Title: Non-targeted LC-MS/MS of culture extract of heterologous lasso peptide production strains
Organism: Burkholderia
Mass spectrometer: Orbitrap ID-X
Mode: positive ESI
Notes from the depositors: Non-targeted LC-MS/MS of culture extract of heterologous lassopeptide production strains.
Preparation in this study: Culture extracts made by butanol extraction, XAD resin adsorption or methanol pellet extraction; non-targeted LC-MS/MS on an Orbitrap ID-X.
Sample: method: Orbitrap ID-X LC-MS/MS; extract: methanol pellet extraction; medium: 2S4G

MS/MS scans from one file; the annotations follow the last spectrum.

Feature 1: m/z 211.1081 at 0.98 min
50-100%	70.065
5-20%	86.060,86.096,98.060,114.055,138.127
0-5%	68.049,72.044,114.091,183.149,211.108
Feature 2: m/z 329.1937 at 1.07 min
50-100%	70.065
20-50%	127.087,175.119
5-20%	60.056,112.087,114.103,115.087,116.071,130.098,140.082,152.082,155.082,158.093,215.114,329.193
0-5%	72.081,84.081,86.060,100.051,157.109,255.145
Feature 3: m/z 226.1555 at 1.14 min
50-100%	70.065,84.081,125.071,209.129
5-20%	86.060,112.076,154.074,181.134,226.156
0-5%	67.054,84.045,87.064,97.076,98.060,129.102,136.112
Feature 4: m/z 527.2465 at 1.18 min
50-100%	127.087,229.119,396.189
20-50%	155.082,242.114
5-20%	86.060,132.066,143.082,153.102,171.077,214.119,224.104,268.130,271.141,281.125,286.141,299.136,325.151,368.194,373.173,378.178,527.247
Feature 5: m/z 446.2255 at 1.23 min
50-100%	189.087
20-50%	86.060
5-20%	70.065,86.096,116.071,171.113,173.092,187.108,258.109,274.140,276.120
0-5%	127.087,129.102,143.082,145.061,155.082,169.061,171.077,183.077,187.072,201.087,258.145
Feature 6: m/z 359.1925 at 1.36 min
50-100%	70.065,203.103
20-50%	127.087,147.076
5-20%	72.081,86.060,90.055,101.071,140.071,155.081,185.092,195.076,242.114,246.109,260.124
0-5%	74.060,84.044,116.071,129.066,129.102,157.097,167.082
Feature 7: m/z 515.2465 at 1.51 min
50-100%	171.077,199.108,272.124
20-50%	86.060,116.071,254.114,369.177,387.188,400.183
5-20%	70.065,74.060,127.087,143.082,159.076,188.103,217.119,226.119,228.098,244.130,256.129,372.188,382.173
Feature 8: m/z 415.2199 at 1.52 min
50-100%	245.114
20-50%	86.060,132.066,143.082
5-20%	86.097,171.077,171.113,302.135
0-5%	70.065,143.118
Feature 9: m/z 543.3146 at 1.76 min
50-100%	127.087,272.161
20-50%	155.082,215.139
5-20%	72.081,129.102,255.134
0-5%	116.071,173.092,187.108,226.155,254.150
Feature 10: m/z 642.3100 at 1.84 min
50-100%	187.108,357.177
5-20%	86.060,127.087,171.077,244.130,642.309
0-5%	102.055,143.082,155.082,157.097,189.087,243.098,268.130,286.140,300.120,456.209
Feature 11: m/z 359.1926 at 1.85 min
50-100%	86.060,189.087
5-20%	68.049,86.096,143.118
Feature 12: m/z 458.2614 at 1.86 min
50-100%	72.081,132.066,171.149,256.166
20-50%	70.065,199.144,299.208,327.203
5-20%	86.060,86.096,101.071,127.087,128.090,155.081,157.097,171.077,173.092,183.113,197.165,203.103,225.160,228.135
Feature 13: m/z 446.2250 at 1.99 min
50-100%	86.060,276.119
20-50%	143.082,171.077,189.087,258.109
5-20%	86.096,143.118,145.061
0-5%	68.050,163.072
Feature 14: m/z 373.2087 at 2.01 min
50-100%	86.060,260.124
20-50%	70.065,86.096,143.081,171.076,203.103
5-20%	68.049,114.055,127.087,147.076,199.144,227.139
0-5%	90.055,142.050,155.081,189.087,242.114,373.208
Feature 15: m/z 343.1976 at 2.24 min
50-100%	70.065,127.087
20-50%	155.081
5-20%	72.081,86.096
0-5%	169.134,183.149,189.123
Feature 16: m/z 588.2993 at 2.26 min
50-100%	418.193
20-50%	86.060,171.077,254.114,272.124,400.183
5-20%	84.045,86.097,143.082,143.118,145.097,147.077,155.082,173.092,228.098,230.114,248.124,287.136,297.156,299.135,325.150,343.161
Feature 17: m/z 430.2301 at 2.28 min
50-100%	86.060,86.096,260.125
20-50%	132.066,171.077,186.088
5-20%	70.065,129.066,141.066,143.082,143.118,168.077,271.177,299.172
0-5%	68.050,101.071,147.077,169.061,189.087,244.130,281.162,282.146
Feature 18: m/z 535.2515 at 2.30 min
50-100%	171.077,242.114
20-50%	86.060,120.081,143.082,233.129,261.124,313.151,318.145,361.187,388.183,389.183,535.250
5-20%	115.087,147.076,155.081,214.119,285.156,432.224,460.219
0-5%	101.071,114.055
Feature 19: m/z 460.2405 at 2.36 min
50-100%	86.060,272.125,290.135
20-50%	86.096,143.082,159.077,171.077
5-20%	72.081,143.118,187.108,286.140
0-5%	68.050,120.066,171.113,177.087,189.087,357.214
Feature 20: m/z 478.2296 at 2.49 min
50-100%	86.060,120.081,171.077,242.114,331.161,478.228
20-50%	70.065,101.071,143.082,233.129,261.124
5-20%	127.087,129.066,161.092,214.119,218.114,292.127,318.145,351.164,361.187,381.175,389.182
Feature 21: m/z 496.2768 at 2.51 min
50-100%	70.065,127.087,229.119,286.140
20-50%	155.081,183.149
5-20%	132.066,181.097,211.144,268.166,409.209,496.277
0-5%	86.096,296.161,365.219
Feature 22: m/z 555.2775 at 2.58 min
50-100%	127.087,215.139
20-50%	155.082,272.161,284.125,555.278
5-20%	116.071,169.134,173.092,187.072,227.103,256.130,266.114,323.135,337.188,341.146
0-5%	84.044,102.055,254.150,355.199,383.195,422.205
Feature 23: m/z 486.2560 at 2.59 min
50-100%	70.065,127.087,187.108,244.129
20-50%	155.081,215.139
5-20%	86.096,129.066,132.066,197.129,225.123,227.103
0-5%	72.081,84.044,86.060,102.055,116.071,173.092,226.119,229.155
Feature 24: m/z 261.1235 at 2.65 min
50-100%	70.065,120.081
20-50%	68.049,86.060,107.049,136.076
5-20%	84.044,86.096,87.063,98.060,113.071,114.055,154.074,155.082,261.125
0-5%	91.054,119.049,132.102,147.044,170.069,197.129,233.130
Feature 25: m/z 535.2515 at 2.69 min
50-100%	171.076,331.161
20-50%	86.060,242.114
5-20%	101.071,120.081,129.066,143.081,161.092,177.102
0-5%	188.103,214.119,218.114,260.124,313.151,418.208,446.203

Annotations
1 (211.1081): The ion is C10H15N2O3+. Class: Carboxylic acids and derivatives.
Fragment ions: 211.108 = C10H15N2O3+ (precursor) | 114.091 = C6H12NO+ (loss of C4H3NO2) | 114.055 = C5H8NO2+ (loss of C5H7NO) | 98.060 = C5H8NO+ (loss of C5H7NO2) | 86.096 = C5H12N+ (loss of C5H3NO3) | 86.060 = C4H8NO+ (loss of C6H7NO2) | 72.044 = C3H6NO+ (loss of C7H9NO2) | 70.065 = C4H8N+ (loss of C6H7NO3)
2 (329.1937): Level 3: related to the [M+H]+ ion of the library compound, CCC(C)C(N)C(=O)N1CCCC1C(=O)NC(CCCN=C(N)N)C(=O)O, with -C4H8 (-56.0626 Da). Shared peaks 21, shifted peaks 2. That gives C13H24N6O4 ([M+H]+). The link is tentative.
Fragment ions: 329.193 = C13H25N6O4+ (precursor) | 255.145 = C11H19N4O3+ (loss of C2H6N2O) | 175.119 = C6H15N4O2+ (loss of C7H10N2O2) | 158.093 = C6H12N3O2+ (loss of C7H13N3O2) | 157.109 = C6H13N4O+ (loss of C7H12N2O3) | 155.082 = C7H11N2O2+ (loss of C6H14N4O2) | 140.082 = C6H10N3O+ (loss of C7H15N3O3) | 130.098 = C5H12N3O+ (loss of C8H13N3O3) | 127.087 = C6H11N2O+ | 116.071 = C5H10NO2+ | 115.087 = C5H11N2O+ | 114.103 = C5H12N3+ | 112.087 = C5H10N3+ | 84.081 = C5H10N+ | 72.081 = C4H10N+ | 70.065 = C4H8N+
3 (226.1555): The ion is C11H20N3O2+. Class: Carboxylic acids and derivatives. May be an in-source fragment.
Fragment ions: 226.156 = C11H20N3O2+ (precursor) | 209.129 = C11H17N2O2+ (loss of NH3) | 181.134 = C10H17N2O+ (loss of CH3NO) | 154.074 = C7H10N2O2+• | 125.071 = C6H9N2O+ (loss of C5H11NO) | 112.076 = C6H10NO+ (loss of C5H10N2O) | 98.060 = C5H8NO+ (loss of C6H12N2O) | 86.060 = C4H8NO+ (loss of C7H12N2O) | 84.081 = C5H10N+ (loss of C6H10N2O2) | 70.065 = C4H8N+ (loss of C7H12N2O2)
4 (527.2465): Ion C22H35N6O9+, likely [M+H]+ of C22H34N6O9; structure open. Class: Polypeptides.
Fragment ions: 527.247 = C22H35N6O9+ (precursor) | 396.189 = C17H26N5O6+ (loss of C5H9NO3) | 378.178 = C17H24N5O5+ (loss of C5H11NO4) | 373.173 = C15H25N4O7+ (loss of C7H10N2O2) | 368.194 = C16H26N5O5+ (loss of C6H9NO4) | 325.151 = C14H21N4O5+ | 299.136 = C12H19N4O5+ | 286.141 = C12H20N3O5+ | 281.125 = C12H17N4O4+ | 271.141 = C11H19N4O4+ | 268.130 = C12H18N3O4+ | 242.114 = C10H16N3O4+ | 224.104 = C10H14N3O3+ | 214.119 = C9H16N3O3+ | 171.077 = C7H11N2O3+ | 155.082 = C7H11N2O2+ | 153.102 = C8H13N2O+ | 143.082 = C6H11N2O2+ | 132.066 = C5H10NO3+ | 127.087 = C6H11N2O+ | 86.060 = C4H8NO+
Structure candidates for C22H34N6O9 [M+H]+, most likely first: NCC(=O)N1CCCC1C(=O)NC(CO)C(=O)NCC(=O)N1CCCC1C(=O)N1CC(O)CC1C(=O)O (in silico): 11% | something else: 89%
5 (446.2255): Ion C18H32N5O8+, likely [M+H]+ of C18H31N5O8; structure open. Class: Polypeptides.
Fragment ions: 276.120 = C10H18N3O6+ (loss of C8H14N2O2) | 274.140 = C11H20N3O5+ (loss of C7H12N2O3) | 258.109 = C10H16N3O5+ (loss of C8H16N2O3) | 189.087 = C7H13N2O4+ | 187.108 = C8H15N2O3+ | 187.072 = C7H11N2O4+ | 173.092 = C7H13N2O3+ | 171.113 = C8H15N2O2+ | 171.077 = C7H11N2O3+ | 116.071 = C5H10NO2+ | 86.096 = C5H12N+ | 86.060 = C4H8NO+ | 70.065 = C4H8N+
6 (359.1925): Ion C15H27N4O6+, likely [M+H]+ of C15H26N4O6; structure open.
Fragment ions: 260.124 = C10H18N3O5+ (loss of C5H9NO) | 246.109 = C9H16N3O5+ (loss of C6H11NO) | 242.114 = C10H16N3O4+ (loss of C5H11NO2) | 203.103 = C8H15N2O4+ (loss of C7H12N2O2) | 195.076 = C9H11N2O3+ (loss of C6H16N2O3) | 185.092 = C8H13N2O3+ (loss of C7H14N2O3) | 155.081 = C7H11N2O2+ | 147.076 = C5H11N2O3+ | 140.071 = C7H10NO2+ | 127.087 = C6H11N2O+ | 101.071 = C4H9N2O+ | 90.055 = C3H8NO2+ | 86.060 = C4H8NO+ | 72.081 = C4H10N+ | 70.065 = C4H8N+
Structure candidates for C15H26N4O6 [M+H]+, most likely first: CC(C)C(NC(=O)C(CO)NC(=O)C1CCCN1C(=O)CN)C(=O)O: 7% | CC(C)C(N)C(=O)NCC(=O)N1CCCC1C(=O)NC(CO)C(=O)O (in silico): 6% | something else: 87%
7 (515.2465): Ion C21H35N6O9+, likely [M+H]+ of C21H34N6O9; structure open.
Fragment ions: 400.183 = C16H26N5O7+ (loss of C5H9NO2) | 387.188 = C16H27N4O7+ (loss of C5H8N2O2) | 382.173 = C16H24N5O6+ (loss of C5H11NO3) | 372.188 = C15H26N5O6+ (loss of C6H9NO3) | 369.177 = C16H25N4O6+ (loss of C5H10N2O3) | 272.124 = C11H18N3O5+ | 256.129 = C11H18N3O4+ | 254.114 = C11H16N3O4+ | 244.130 = C10H18N3O4+ | 228.098 = C9H14N3O4+ | 226.119 = C10H16N3O3+ | 199.108 = C9H15N2O3+ | 188.103 = C7H14N3O3+ | 171.077 = C7H11N2O3+ | 159.076 = C6H11N2O3+ | 143.082 = C6H11N2O2+ | 127.087 = C6H11N2O+ | 116.071 = C5H10NO2+ | 86.060 = C4H8NO+ | 74.060 = C3H8NO+ | 70.065 = C4H8N+
8 (415.2199): The ion is C18H31N4O7+. May be an in-source fragment.
Fragment ions: 302.135 = C12H20N3O6+ (loss of C6H11NO) | 245.114 = C10H17N2O5+ (loss of C8H14N2O2) | 171.113 = C8H15N2O2+ | 171.077 = C7H11N2O3+ | 143.082 = C6H11N2O2+ | 132.066 = C5H10NO3+ | 86.097 = C5H12N+ | 86.060 = C4H8NO+
9 (543.3146): The ion is C24H43N6O8+. Class: Polypeptides.
Fragment ions: 272.161 = C12H22N3O4+ | 255.134 = C12H19N2O4+ | 254.150 = C12H20N3O3+ | 215.139 = C10H19N2O3+ | 155.082 = C7H11N2O2+ | 129.102 = C6H13N2O+ | 127.087 = C6H11N2O+ | 116.071 = C5H10NO2+ | 72.081 = C4H10N+
10 (642.3100): Ion C27H44N7O11+, likely [M+H]+ of C27H43N7O11; structure open.
Fragment ions: 642.309 = C27H44N7O11+ (precursor) | 357.177 = C15H25N4O6+ | 187.108 = C8H15N2O3+ | 171.077 = C7H11N2O3+ | 155.082 = C7H11N2O2+ | 127.087 = C6H11N2O+ | 86.060 = C4H8NO+
11 (359.1926): Ion C15H27N4O6+, likely [M+H]+ of C15H26N4O6; structure open. Class: Carboxylic acids and derivatives.
Fragment ions: 189.087 = C7H13N2O4+ (loss of C8H14N2O2) | 143.118 = C7H15N2O+ | 86.096 = C5H12N+ | 86.060 = C4H8NO+ | 68.049 = C4H6N+
Structure candidates for C15H26N4O6 [M+H]+, most likely first: CC(C)CC(NC(=O)CN)C(=O)N1CC(O)CC1C(=O)NCC(=O)O (in silico): 10% | CCC(C)C(NC(=O)CN)C(=O)N1CC(O)CC1C(=O)NCC(=O)O (in silico): 4% | something else: 86%
12 (458.2614): Ion C20H36N5O7+, likely [M+H]+ of C20H35N5O7; structure open. Class: Carboxylic acids and derivatives.
Fragment ions: 327.203 = C15H27N4O4+ (loss of C5H9NO3) | 299.208 = C14H27N4O3+ (loss of C6H9NO4) | 256.166 = C12H22N3O3+ | 228.135 = C10H18N3O3+ | 225.160 = C12H21N2O2+ | 203.103 = C8H15N2O4+ | 199.144 = C10H19N2O2+ | 197.165 = C11H21N2O+ | 183.113 = C9H15N2O2+ | 173.092 = C7H13N2O3+ | 171.149 = C9H19N2O+ | 171.077 = C7H11N2O3+ | 157.097 = C7H13N2O2+ | 155.081 = C7H11N2O2+ | 132.066 = C5H10NO3+ | 127.087 = C6H11N2O+ | 101.071 = C4H9N2O+ | 86.096 = C5H12N+ | 86.060 = C4H8NO+ | 72.081 = C4H10N+ | 70.065 = C4H8N+
13 (446.2250): Ion C18H32N5O8+, likely [M+H]+ of C18H31N5O8; structure open.
Fragment ions: 276.119 = C10H18N3O6+ (loss of C8H14N2O2) | 258.109 = C10H16N3O5+ (loss of C8H16N2O3) | 189.087 = C7H13N2O4+ | 171.077 = C7H11N2O3+ | 145.061 = C5H9N2O3+ | 143.118 = C7H15N2O+ | 143.082 = C6H11N2O2+ | 86.096 = C5H12N+ | 86.060 = C4H8NO+ | 68.050 = C4H6N+
Structure candidates for C18H31N5O8 [M+H]+, most likely first: CC(C)CC(NC(=O)CN)C(=O)N1CC(O)CC1C(=O)NCC(=O)NC(CO)C(=O)O (in silico): 7% | CCC(C)C(NC(=O)CN)C(=O)N1CC(O)CC1C(=O)NCC(=O)NC(CO)C(=O)O (in silico): 4% | something else: 89%
14 (373.2087): Ion C16H29N4O6+, likely [M+H]+ of C16H28N4O6; structure open. Class: Polypeptides.
Fragment ions: 373.208 = C16H29N4O6+ (precursor) | 260.124 = C10H18N3O5+ (loss of C6H11NO) | 227.139 = C11H19N2O3+ (loss of C5H10N2O3) | 203.103 = C8H15N2O4+ (loss of C8H14N2O2) | 199.144 = C10H19N2O2+ (loss of C6H10N2O4) | 171.076 = C7H11N2O3+ | 155.081 = C7H11N2O2+ | 147.076 = C5H11N2O3+ | 143.081 = C6H11N2O2+ | 127.087 = C6H11N2O+ | 114.055 = C5H8NO2+ | 86.096 = C5H12N+ | 86.060 = C4H8NO+ | 70.065 = C4H8N+ | 68.049 = C4H6N+
Structure candidates for C16H28N4O6 [M+H]+, most likely first: CCC(C)C(N)C(=O)NCC(=O)N1CCCC1C(=O)NC(CO)C(=O)O (in silico): 8% | CC(C)CC(N)C(=O)NCC(=O)N1CCCC1C(=O)NC(CO)C(=O)O (in silico): 8% | something else: 84%
15 (343.1976): Ion C15H27N4O5+, likely [M+H]+ of C15H26N4O5; structure open. Class: Polypeptides.
Fragment ions: 155.081 = C7H11N2O2+ (loss of C8H16N2O3) | 127.087 = C6H11N2O+ | 86.096 = C5H12N+ | 72.081 = C4H10N+ | 70.065 = C4H8N+
16 (588.2993): Ion C24H42N7O10+, likely [M+H]+ of C24H41N7O10; structure open. Class: Polypeptides.
Fragment ions: 418.193 = C16H28N5O8+ (loss of C8H14N2O2) | 400.183 = C16H26N5O7+ (loss of C8H16N2O3) | 299.135 = C12H19N4O5+ | 297.156 = C13H21N4O4+ | 287.136 = C11H19N4O5+ | 254.114 = C11H16N3O4+ | 248.124 = C9H18N3O5+ | 228.098 = C9H14N3O4+ | 173.092 = C7H13N2O3+ | 171.077 = C7H11N2O3+ | 155.082 = C7H11N2O2+ | 147.077 = C5H11N2O3+ | 145.097 = C6H13N2O2+ | 143.118 = C7H15N2O+ | 143.082 = C6H11N2O2+ | 86.097 = C5H12N+ | 86.060 = C4H8NO+ | 84.045 = C4H6NO+
17 (430.2301): Ion C18H32N5O7+, likely [M+H]+ of C18H31N5O7; structure open. Class: Carboxylic acids and derivatives.
Fragment ions: 299.172 = C13H23N4O4+ (loss of C5H9NO3) | 282.146 = C13H20N3O4+ (loss of C5H12N2O3) | 271.177 = C12H23N4O3+ (loss of C6H9NO4) | 260.125 = C10H18N3O5+ (loss of C8H14N2O2) | 186.088 = C7H12N3O3+ | 171.077 = C7H11N2O3+ | 168.077 = C7H10N3O2+ | 147.077 = C5H11N2O3+ | 143.118 = C7H15N2O+ | 143.082 = C6H11N2O2+ | 141.066 = C6H9N2O2+ | 132.066 = C5H10NO3+ | 129.066 = C5H9N2O2+ | 86.096 = C5H12N+ | 86.060 = C4H8NO+ | 70.065 = C4H8N+ | 68.050 = C4H6N+
Structure candidates for C18H31N5O7 [M+H]+, most likely first: CC(C)CC(NC(=O)CN)C(=O)N1CC(O)CC1C(=O)NCC(=O)NC(C)C(=O)O (in silico): 8% | CCC(C)C(NC(=O)CN)C(=O)N1CC(O)CC1C(=O)NCC(=O)NC(C)C(=O)O (in silico): 3% | something else: 89%
18 (535.2515): Ion C24H35N6O8+, likely [M+H]+ of C24H34N6O8; structure open. Class: Polypeptides.
Fragment ions: 535.250 = C24H35N6O8+ (precursor) | 460.219 = C22H30N5O6+ (loss of C2H5NO2) | 432.224 = C21H30N5O5+ (loss of C3H5NO3) | 389.183 = C19H25N4O5+ (loss of C5H10N2O3) | 388.183 = C15H26N5O7+ (loss of C9H9NO) | 318.145 = C16H20N3O4+ | 313.151 = C13H21N4O5+ | 285.156 = C12H21N4O4+ | 261.124 = C14H17N2O3+ | 242.114 = C10H16N3O4+ | 233.129 = C13H17N2O2+ | 214.119 = C9H16N3O3+ | 171.077 = C7H11N2O3+ | 155.081 = C7H11N2O2+ | 147.076 = C5H11N2O3+ | 143.082 = C6H11N2O2+ | 120.081 = C8H10N+ | 115.087 = C5H11N2O+ | 114.055 = C5H8NO2+ | 101.071 = C4H9N2O+ | 86.060 = C4H8NO+
Structure candidates for C24H34N6O8 [M+H]+, most likely first: CC(NC(=O)CNC(=O)C1CC(O)CN1C(=O)C(N)Cc1ccccc1)C(=O)NC(C)C(=O)NCC(=O)O (in silico): 21% | something else: 79%
19 (460.2405): Ion C19H34N5O8+, likely [M+H]+ of C19H33N5O8; structure open. Class: Carboxylic acids and derivatives.
Fragment ions: 290.135 = C11H20N3O6+ (loss of C8H14N2O2) | 286.140 = C12H20N3O5+ (loss of C7H14N2O3) | 272.125 = C11H18N3O5+ (loss of C8H16N2O3) | 187.108 = C8H15N2O3+ | 177.087 = C6H13N2O4+ | 171.077 = C7H11N2O3+ | 159.077 = C6H11N2O3+ | 143.118 = C7H15N2O+ | 143.082 = C6H11N2O2+ | 86.096 = C5H12N+ | 86.060 = C4H8NO+ | 72.081 = C4H10N+ | 68.050 = C4H6N+
20 (478.2296): Ion C22H32N5O7+, likely [M+H]+ of C22H31N5O7; structure open.
Fragment ions: 478.228 = C22H32N5O7+ (precursor) | 389.182 = C19H25N4O5+ (loss of C3H7NO2) | 361.187 = C18H25N4O4+ (loss of C4H7NO3) | 331.161 = C13H23N4O6+ (loss of C9H9NO) | 318.145 = C16H20N3O4+ (loss of C6H12N2O3) | 261.124 = C14H17N2O3+ | 242.114 = C10H16N3O4+ | 233.129 = C13H17N2O2+ | 218.114 = C8H16N3O4+ | 214.119 = C9H16N3O3+ | 171.077 = C7H11N2O3+ | 161.092 = C6H13N2O3+ | 143.082 = C6H11N2O2+ | 129.066 = C5H9N2O2+ | 127.087 = C6H11N2O+ | 120.081 = C8H10N+ | 101.071 = C4H9N2O+ | 86.060 = C4H8NO+ | 70.065 = C4H8N+
21 (496.2768): Ion C23H38N5O7+, likely [M+H]+ of C23H37N5O7; structure open. Class: Polypeptides.
Fragment ions: 496.277 = C23H38N5O7+ (precursor) | 409.209 = C19H29N4O6+ (loss of C4H9NO) | 365.219 = C18H29N4O4+ (loss of C5H9NO3) | 286.140 = C12H20N3O5+ | 268.166 = C13H22N3O3+ | 229.119 = C10H17N2O4+ | 211.144 = C11H19N2O2+ | 183.149 = C10H19N2O+ | 181.097 = C9H13N2O2+ | 155.081 = C7H11N2O2+ | 132.066 = C5H10NO3+ | 127.087 = C6H11N2O+ | 70.065 = C4H8N+
Structure candidates for C23H37N5O7 [M+H]+, most likely first: CC(C)CC(NC(=O)C1CCCN1)C(=O)NCC(=O)N1CCCC1C(=O)N1CC(O)CC1C(=O)O (in silico): 8% | CCC(C)C(NC(=O)C1CCCN1)C(=O)NCC(=O)N1CCCC1C(=O)N1CC(O)CC1C(=O)O (in silico): 3% | something else: 89%
22 (555.2775): The ion is C24H39N6O9+. This ion alone may not settle the call.
Fragment ions: 555.278 = C24H39N6O9+ (precursor) | 341.146 = C14H21N4O6+ | 337.188 = C16H25N4O4+ | 323.135 = C14H19N4O5+ | 284.125 = C12H18N3O5+ | 272.161 = C12H22N3O4+ | 266.114 = C12H16N3O4+ | 256.130 = C11H18N3O4+ | 254.150 = C12H20N3O3+ | 215.139 = C10H19N2O3+ | 187.072 = C7H11N2O4+ | 173.092 = C7H13N2O3+ | 169.134 = C9H17N2O+ | 155.082 = C7H11N2O2+ | 127.087 = C6H11N2O+ | 116.071 = C5H10NO2+
23 (486.2560): The ion is C21H36N5O8+.
Fragment ions: 244.129 = C10H18N3O4+ | 227.103 = C10H15N2O4+ | 226.119 = C10H16N3O3+ | 225.123 = C11H17N2O3+ | 215.139 = C10H19N2O3+ | 197.129 = C10H17N2O2+ | 187.108 = C8H15N2O3+ | 155.081 = C7H11N2O2+ | 132.066 = C5H10NO3+ | 129.066 = C5H9N2O2+ | 127.087 = C6H11N2O+ | 86.096 = C5H12N+ | 70.065 = C4H8N+
24 (261.1235): The ion is C14H17N2O3+. Class: Carboxylic acids and derivatives.
Fragment ions: 261.125 = C14H17N2O3+ (precursor) | 155.082 = C7H11N2O2+ (loss of C7H6O) | 136.076 = C8H10NO+ (loss of C6H7NO2) | 120.081 = C8H10N+ (loss of C6H7NO3) | 119.049 = C8H7O+ (loss of C6H10N2O2) | 114.055 = C5H8NO2+ (loss of C9H9NO) | 113.071 = C5H9N2O+ (loss of C9H8O2) | 107.049 = C7H7O+ (loss of C7H10N2O2) | 98.060 = C5H8NO+ (loss of C9H9NO2) | 91.054 = C7H7+ (loss of C7H10N2O3) | 86.096 = C5H12N+ (loss of C9H5NO3) | 86.060 = C4H8NO+ (loss of C10H9NO2) | 84.044 = C4H6NO+ (loss of C10H11NO2) | 70.065 = C4H8N+ (loss of C10H9NO3) | 68.049 = C4H6N+ (loss of C10H11NO3)
25 (535.2515): Ion C24H35N6O8+, likely [M+H]+ of C24H34N6O8; structure open. Class: Carboxylic acids and derivatives.
Fragment ions: 331.161 = C13H23N4O6+ | 242.114 = C10H16N3O4+ | 218.114 = C8H16N3O4+ | 177.102 = C10H13N2O+ | 171.076 = C7H11N2O3+ | 161.092 = C6H13N2O3+ | 143.081 = C6H11N2O2+ | 129.066 = C5H9N2O2+ | 120.081 = C8H10N+ | 101.071 = C4H9N2O+ | 86.060 = C4H8NO+
Structure candidates for C24H34N6O8 [M+H]+, most likely first: CC(NC(=O)C(C)NC(=O)CNC(=O)C1CC(O)CN1C(=O)C(Cc1ccccc1)NC(=O)CN)C(=O)O (in silico): 19% | something else: 81%
